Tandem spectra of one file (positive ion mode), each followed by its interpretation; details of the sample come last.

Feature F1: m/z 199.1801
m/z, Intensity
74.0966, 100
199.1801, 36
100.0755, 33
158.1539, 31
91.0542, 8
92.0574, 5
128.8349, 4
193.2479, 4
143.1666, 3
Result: The ion is C11H23N2O+. Class: Organic carbonic acids and derivatives. RT 565 s.
Peak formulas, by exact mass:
74.0966 C4H12N+ loss of C7H11NO
91.0542 C7H7+ loss of C4H16N2O
100.0755 C5H10NO+ loss of C6H13N
158.1539 C9H20NO+ loss of C2H3N
199.1801 C11H23N2O+ precursor

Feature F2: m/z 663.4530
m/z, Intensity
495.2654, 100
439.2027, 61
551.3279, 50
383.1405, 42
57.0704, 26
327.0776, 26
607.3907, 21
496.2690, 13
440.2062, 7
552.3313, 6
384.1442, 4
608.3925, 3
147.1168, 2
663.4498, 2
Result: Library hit: Tris(2,4-di-tert-butylphenyl)phosphate; C42H63O4P; [M+H]+; CC(C)(C)c1ccc(OP(=O)(Oc2ccc(C(C)(C)C)cc2C(C)(C)C)Oc2ccc(C(C)(C)C)cc2C(C)(C)C)c(C(C)(C)C)c1. RT 635 s.
Peak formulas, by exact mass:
327.0776 C18H16O4P+
383.1405 C22H24O4P+
439.2027 C26H32O4P+
495.2654 C30H40O4P+ loss of C12H24
551.3279 C34H48O4P+ loss of C8H16
607.3907 C38H56O4P+ loss of C4H8
663.4498 C42H64O4P+ precursor

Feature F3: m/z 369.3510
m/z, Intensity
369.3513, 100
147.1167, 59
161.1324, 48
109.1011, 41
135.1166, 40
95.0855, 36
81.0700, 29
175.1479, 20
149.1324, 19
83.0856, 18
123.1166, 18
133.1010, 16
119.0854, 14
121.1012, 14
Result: The ion is C27H45+. Class: Steroids and steroid derivatives. RT 607 s.
Peak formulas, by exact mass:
81.0700 C6H9+
83.0856 C6H11+
95.0855 C7H11+
109.1011 C8H13+
119.0854 C9H11+
121.1012 C9H13+
123.1166 C9H15+
133.1010 C10H13+
135.1166 C10H15+
147.1167 C11H15+
149.1324 C11H17+
161.1324 C12H17+
175.1479 C13H19+ loss of C14H26
369.3513 C27H45+ precursor

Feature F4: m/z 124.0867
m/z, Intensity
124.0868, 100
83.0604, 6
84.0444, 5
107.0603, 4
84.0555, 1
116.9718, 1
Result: The ion is C6H10N3+. RT 567 s.
Peak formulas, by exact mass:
83.0604 C4H7N2+ loss of C2H3N
84.0555 C3H6N3+ loss of C3H4
107.0603 C6H7N2+ loss of NH3
124.0868 C6H10N3+ precursor

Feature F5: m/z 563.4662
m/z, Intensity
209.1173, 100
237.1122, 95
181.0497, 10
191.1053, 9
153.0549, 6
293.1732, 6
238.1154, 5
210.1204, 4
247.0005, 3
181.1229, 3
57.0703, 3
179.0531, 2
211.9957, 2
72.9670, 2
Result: The ion is C35H63O5+. RT 620 s.
Peak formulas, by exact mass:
153.0549 C8H9O3+
181.0497 C9H9O4+
209.1173 C12H17O3+
237.1122 C13H17O4+

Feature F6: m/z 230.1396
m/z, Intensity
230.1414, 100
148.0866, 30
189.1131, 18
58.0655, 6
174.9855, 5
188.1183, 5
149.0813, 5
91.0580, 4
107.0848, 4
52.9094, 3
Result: The ion is C12H16N5+. RT 553 s.
Peak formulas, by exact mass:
58.0655 C3H8N+ loss of C9H8N4
107.0848 C8H11+ loss of C4H5N5
148.0866 C8H10N3+ loss of C4H6N2
149.0813 C7H9N4+ loss of C5H7N
188.1183 C11H14N3+ loss of CH2N2
189.1131 C10H13N4+ loss of C2H3N
230.1414 C12H16N5+ precursor

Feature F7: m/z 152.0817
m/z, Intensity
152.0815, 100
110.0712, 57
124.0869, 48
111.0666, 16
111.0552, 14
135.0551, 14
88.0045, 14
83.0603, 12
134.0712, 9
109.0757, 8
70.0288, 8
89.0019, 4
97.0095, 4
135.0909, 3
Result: The ion is C7H10N3O+. RT 563 s.
Peak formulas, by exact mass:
70.0288 C3H4NO+ loss of C4H6N2
83.0603 C4H7N2+ loss of C3H3NO
109.0757 C6H9N2+ loss of HNCO
110.0712 C5H8N3+ loss of C2H2O
111.0552 C5H7N2O+ loss of C2H3N
124.0869 C6H10N3+ loss of CO
134.0712 C7H8N3+ loss of H2O
135.0551 C7H7N2O+ loss of NH3
152.0815 C7H10N3O+ precursor

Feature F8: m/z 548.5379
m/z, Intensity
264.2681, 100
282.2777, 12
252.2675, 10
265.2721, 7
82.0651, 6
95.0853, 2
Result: Level 3: Cer 18:1;O2/18:0 | C36H71NO3 | [M+H-H2O]+. RT 606 s.
Peak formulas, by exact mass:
82.0651 C5H8N+
252.2675 C17H34N+
264.2681 C18H34N+

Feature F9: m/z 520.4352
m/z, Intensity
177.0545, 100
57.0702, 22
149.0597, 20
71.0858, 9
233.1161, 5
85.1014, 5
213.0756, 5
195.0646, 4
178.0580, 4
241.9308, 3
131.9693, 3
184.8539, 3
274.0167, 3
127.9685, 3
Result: Ion C32H58NO4+, likely [M+NH4]+ of C32H54O4; structure open. RT 603 s.
Peak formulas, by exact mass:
57.0702 C4H9+
71.0858 C5H11+
85.1014 C6H13+
149.0597 C9H9O2+
177.0545 C10H9O3+
195.0646 C10H11O4+
233.1161 C14H17O3+

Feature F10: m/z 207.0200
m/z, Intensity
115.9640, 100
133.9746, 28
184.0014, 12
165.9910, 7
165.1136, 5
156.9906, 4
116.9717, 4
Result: No annotation. RT 632 s.

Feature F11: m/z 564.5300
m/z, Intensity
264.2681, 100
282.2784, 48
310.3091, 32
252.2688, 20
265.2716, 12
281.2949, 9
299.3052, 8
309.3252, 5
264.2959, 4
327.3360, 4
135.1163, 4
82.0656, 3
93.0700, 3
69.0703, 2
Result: Unknown. RT 597 s.

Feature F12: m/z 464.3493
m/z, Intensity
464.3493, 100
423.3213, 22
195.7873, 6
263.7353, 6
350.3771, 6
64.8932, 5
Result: No confident match or formula. RT 609 s.

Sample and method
Organism or sample type: Mus musculus
Acquired on: Q Exactive
Preparation in this study: Organ samples extracted and analysed by untargeted LC-MS/MS on a Q Exactive, MS1 scan range m/z 100-1500.
Sex: female
Material: brain
Data set: ABX 3D Mouse Plates 22-28
